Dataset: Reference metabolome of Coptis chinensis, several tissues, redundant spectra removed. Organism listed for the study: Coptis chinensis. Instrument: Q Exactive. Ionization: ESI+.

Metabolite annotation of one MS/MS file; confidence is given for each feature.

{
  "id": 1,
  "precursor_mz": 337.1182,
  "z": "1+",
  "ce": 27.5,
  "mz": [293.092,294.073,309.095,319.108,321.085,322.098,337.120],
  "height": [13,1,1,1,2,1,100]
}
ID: Likely formula C19H16N2O4 ([M+H]+, ion C19H17N2O4+). Confidence 0.90.
Annotated peaks: 337.120 precursor; 319.108 C19H15N2O3+; 293.092 C17H13N2O3+

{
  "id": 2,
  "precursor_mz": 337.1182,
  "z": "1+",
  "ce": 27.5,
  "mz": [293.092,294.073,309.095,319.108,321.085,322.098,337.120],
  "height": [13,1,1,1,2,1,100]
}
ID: Likely formula C19H16N2O4 ([M+H]+, ion C19H17N2O4+). Confidence 0.90.
Annotated peaks: 337.120 precursor; 319.108 C19H15N2O3+; 293.092 C17H13N2O3+

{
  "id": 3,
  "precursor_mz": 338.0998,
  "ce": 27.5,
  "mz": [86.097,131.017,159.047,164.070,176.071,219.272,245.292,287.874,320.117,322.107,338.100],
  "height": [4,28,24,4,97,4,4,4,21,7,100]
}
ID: Unassigned.

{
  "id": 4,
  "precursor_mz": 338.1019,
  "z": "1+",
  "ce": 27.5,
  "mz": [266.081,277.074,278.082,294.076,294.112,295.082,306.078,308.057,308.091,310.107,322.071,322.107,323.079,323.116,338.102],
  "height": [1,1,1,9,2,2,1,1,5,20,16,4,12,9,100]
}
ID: Likely formula C19H15NO5 ([M+H]+, ion C19H16NO5+). Confidence 0.84.
Annotated peaks: 338.102 precursor; 323.079 C18H13NO5+•; 322.071 C18H12NO5+; 310.107 C18H16NO4+; 308.091 C18H14NO4+; 294.112 C18H16NO3+; 294.076 C17H12NO4+; 266.081 C16H12NO3+

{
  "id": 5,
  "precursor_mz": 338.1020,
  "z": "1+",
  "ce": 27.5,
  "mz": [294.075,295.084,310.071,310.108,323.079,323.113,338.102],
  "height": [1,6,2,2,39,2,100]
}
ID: Level 4: C19H16NO5+.
Annotated peaks: 338.102 precursor; 323.079 C18H13NO5+•; 310.108 C18H16NO4+; 310.071 C17H12NO5+; 295.084 C17H13NO4+•
